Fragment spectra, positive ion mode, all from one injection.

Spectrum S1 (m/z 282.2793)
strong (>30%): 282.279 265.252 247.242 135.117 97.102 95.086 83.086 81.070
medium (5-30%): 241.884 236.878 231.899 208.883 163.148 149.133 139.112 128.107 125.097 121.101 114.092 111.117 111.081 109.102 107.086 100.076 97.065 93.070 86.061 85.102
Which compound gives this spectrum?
C18H35NO, [M+H]+: FA 18:1 amide or an isomer (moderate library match). Class: fatty acid amide. RT 786 s.
Assigned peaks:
  81.070 = C6H9+
  83.086 = C6H11+
  85.102 = C6H13+
  86.061 = C4H8NO+
  93.070 = C7H9+
  95.086 = C7H11+
  97.065 = C6H9O+
  97.102 = C7H13+
  100.076 = C5H10NO+
  107.086 = C8H11+
  109.102 = C8H13+
  111.081 = C7H11O+
  111.117 = C8H15+
  114.092 = C6H12NO+
  121.101 = C9H13+
  125.097 = C8H13O+
  128.107 = C7H14NO+
  135.117 = C10H15+
  139.112 = C9H15O+
  149.133 = C11H17+
  247.242 = C18H31+ (loss of H2O + NH3)
  265.252 = C18H33O+ (loss of NH3)
  282.279 = precursor

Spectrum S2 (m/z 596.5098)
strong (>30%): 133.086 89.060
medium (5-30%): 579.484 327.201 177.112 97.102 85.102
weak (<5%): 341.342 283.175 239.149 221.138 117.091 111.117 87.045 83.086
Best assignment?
Ion C32H70NO8+, likely [M+NH4]+ of C32H66O8; structure open. Likely class: Organooxygen compounds. RT 741 s.
Assigned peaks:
  83.086 = C6H11+
  85.102 = C6H13+
  87.045 = C4H7O2+
  97.102 = C7H13+
  111.117 = C8H15+
  117.091 = C6H13O2+
  327.201 = C14H31O8+
  579.484 = C32H67O8+ (loss of NH3)
Ranked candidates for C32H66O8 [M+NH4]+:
  CCCCCCCCCCCCCCCCCCOCCOCCOCCOCCOCCOCCOCCO (0.51)
  other (0.49)

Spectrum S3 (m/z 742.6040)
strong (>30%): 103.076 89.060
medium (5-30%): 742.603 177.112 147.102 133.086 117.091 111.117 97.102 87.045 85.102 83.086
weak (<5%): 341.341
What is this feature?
Ion C39H84NO11+, likely [M+NH4]+ of C39H80O11; structure open. RT 764 s.
Assigned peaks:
  83.086 = C6H11+
  85.102 = C6H13+
  87.045 = C4H7O2+
  97.102 = C7H13+
  103.076 = C5H11O2+
  111.117 = C8H15+
  117.091 = C6H13O2+
  147.102 = C7H15O3+
  742.603 = precursor
Ranked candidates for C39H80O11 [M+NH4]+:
  CCCCCCCCCCCCCCCCCCOCCOCCOCCOCCOCCOCCOCCOCCOCCOCCOC (0.43)
  other (0.57)

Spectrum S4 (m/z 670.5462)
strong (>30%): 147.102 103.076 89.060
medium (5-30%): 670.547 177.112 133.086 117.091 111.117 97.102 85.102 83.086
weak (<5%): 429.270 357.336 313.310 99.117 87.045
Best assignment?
Ion C35H76NO10+, likely [M+NH4]+ of C35H72O10; structure open. Likely class: Organooxygen compounds. RT 720 s.
Assigned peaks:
  83.086 = C6H11+
  85.102 = C6H13+
  87.045 = C4H7O2+
  97.102 = C7H13+
  103.076 = C5H11O2+
  111.117 = C8H15+
  117.091 = C6H13O2+
  147.102 = C7H15O3+
  670.547 = precursor
Ranked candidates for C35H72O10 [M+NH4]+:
  CCCCCCCCCCCCCCCCOCCOCCOCCOCCOCCOCCOCCOCCOCCOC (0.43)
  other (0.57)

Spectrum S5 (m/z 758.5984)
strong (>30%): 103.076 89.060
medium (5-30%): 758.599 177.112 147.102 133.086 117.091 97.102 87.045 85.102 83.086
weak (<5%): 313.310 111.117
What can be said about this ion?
Ion C39H84NO12+, likely [M+NH4]+ of C39H80O12; structure open. Likely class: Organooxygen compounds. RT 719 s.
Assigned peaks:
  83.086 = C6H11+
  85.102 = C6H13+
  87.045 = C4H7O2+
  89.060 = C4H9O2+
  97.102 = C7H13+
  103.076 = C5H11O2+
  111.117 = C8H15+
  117.091 = C6H13O2+
  133.086 = C6H13O3+
  147.102 = C7H15O3+
  177.112 = C8H17O4+
  758.599 = precursor
Ranked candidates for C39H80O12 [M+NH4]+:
  CCCCCCCCCCCCCCCCOCCOCCOCCOCCOCCOCCOCCOCCOCCOCCOCCOC (0.46)
  other (0.54)

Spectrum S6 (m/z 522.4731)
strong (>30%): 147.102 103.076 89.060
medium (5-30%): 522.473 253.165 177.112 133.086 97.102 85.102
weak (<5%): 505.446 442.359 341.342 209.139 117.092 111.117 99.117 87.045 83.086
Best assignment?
Ion C29H64NO6+, likely [M+NH4]+ of C29H60O6; structure open. Likely class: Organooxygen compounds. RT 780 s.
Assigned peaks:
  83.086 = C6H11+
  85.102 = C6H13+
  97.102 = C7H13+
  103.076 = C5H11O2+
  111.117 = C8H15+
  147.102 = C7H15O3+
  253.165 = C11H25O6+
  522.473 = precursor
Ranked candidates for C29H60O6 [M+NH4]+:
  CCCCCCCCCCCCCCCCCCOCCOCCOCCOCCOCCOC (0.46)
  other (0.54)

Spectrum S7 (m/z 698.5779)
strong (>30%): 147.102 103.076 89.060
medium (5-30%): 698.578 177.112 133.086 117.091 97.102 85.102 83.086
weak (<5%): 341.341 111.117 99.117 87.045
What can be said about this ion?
Ion C37H80NO10+, likely [M+NH4]+ of C37H76O10; structure open. Likely class: Organooxygen compounds. RT 771 s.
Assigned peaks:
  83.086 = C6H11+
  85.102 = C6H13+
  87.045 = C4H7O2+
  97.102 = C7H13+
  103.076 = C5H11O2+
  111.117 = C8H15+
  117.091 = C6H13O2+
  147.102 = C7H15O3+
  698.578 = precursor
Ranked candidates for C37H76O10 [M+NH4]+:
  CCCCCCCCCCCCCCCCCCOCCOCCOCCOCCOCCOCCOCCOCCOCCOC (0.43)
  other (0.57)

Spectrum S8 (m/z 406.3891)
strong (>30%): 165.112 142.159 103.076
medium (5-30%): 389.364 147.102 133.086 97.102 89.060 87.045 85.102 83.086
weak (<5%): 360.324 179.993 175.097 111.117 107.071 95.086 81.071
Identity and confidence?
Composition C23H52NO4+; not identified further. Likely class: Organooxygen compounds. RT 761 s.
Assigned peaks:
  83.086 = C6H11+
  85.102 = C6H13+
  87.045 = C4H7O2+
  97.102 = C7H13+
  103.076 = C5H11O2+
  147.102 = C7H15O3+
  165.112 = C7H17O4+
  389.364 = C23H49O4+ (loss of NH3)

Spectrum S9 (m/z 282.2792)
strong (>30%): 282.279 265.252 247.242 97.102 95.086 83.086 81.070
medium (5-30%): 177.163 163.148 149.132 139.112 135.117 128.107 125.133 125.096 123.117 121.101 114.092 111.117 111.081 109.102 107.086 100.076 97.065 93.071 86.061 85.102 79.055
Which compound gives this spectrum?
Lipid FA 18:1 amide (C18H35NO, [M+H]+), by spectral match. (fatty acid amide). RT 865 s.
Assigned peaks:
  79.055 = C6H7+
  81.070 = C6H9+
  83.086 = C6H11+
  85.102 = C6H13+
  86.061 = C4H8NO+
  93.071 = C7H9+
  95.086 = C7H11+
  97.102 = C7H13+
  100.076 = C5H10NO+
  107.086 = C8H11+
  109.102 = C8H13+
  111.117 = C8H15+
  114.092 = C6H12NO+
  121.101 = C9H13+
  123.117 = C9H15+
  125.096 = C8H13O+
  128.107 = C7H14NO+
  135.117 = C10H15+
  139.112 = C9H15O+
  149.132 = C11H17+
  247.242 = C18H31+ (loss of H2O + NH3)
  282.279 = precursor

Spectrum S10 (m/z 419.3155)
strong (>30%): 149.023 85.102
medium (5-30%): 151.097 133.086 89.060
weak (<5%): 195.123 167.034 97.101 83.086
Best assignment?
Composition C26H43O4+; not identified further. RT 723 s.
Assigned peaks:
  85.102 = C6H13+
  149.023 = C8H5O3+
  151.097 = C6H15O4+

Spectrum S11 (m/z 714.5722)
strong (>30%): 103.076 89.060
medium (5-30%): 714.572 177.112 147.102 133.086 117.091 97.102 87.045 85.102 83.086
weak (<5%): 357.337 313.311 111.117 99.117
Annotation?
Ion C37H80NO11+, likely [M+NH4]+ of C37H76O11; structure open. Likely class: Organooxygen compounds. RT 718 s.
Assigned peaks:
  83.086 = C6H11+
  85.102 = C6H13+
  87.045 = C4H7O2+
  97.102 = C7H13+
  103.076 = C5H11O2+
  111.117 = C8H15+
  117.091 = C6H13O2+
  147.102 = C7H15O3+
  714.572 = precursor
Ranked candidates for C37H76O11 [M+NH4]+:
  CCCCCCCCCCCCCCCCOCCOCCOCCOCCOCCOCCOCCOCCOCCOCCOC (0.43)
  other (0.57)

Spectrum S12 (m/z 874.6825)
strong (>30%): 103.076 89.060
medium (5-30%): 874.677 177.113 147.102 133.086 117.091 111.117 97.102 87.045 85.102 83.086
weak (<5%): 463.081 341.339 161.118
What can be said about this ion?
Ion C45H96NO14+, likely [M+NH4]+ of C45H92O14; structure open. Likely class: Organooxygen compounds. RT 760 s.
Assigned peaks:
  83.086 = C6H11+
  85.102 = C6H13+
  87.045 = C4H7O2+
  89.060 = C4H9O2+
  97.102 = C7H13+
  103.076 = C5H11O2+
  111.117 = C8H15+
  117.091 = C6H13O2+
  133.086 = C6H13O3+
  147.102 = C7H15O3+
  177.113 = C8H17O4+
  874.677 = precursor

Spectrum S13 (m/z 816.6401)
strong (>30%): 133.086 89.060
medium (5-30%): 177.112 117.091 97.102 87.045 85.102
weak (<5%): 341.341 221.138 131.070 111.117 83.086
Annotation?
Ion C42H90NO13+, likely [M+NH4]+ of C42H86O13; structure open. Likely class: Organooxygen compounds. RT 738 s.
Assigned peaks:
  83.086 = C6H11+
  85.102 = C6H13+
  87.045 = C4H7O2+
  89.060 = C4H9O2+
  97.102 = C7H13+
  111.117 = C8H15+
  117.091 = C6H13O2+
  133.086 = C6H13O3+
  177.112 = C8H17O4+
Ranked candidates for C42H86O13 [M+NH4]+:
  CCCCCCCCCCCCCCCCCCOCCOCCOCCOCCOCCOCCOCCOCCOCCOCCOCCOCCO (0.30)
  other (0.70)

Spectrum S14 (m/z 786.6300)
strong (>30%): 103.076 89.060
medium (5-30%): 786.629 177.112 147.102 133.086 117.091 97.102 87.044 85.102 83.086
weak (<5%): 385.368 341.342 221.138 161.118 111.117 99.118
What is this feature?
Ion C41H88NO12+, likely [M+NH4]+ of C41H84O12; structure open. Likely class: Organooxygen compounds. RT 762 s.
Assigned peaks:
  83.086 = C6H11+
  85.102 = C6H13+
  87.044 = C4H7O2+
  97.102 = C7H13+
  103.076 = C5H11O2+
  111.117 = C8H15+
  117.091 = C6H13O2+
  147.102 = C7H15O3+
  786.629 = precursor

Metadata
Source given for the study: environmental samples
Acquired on: Q Exactive
Preparation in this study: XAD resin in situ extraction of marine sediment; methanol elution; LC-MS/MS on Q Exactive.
Material: marine sediment
Extract: XAD resin in situ extraction
Data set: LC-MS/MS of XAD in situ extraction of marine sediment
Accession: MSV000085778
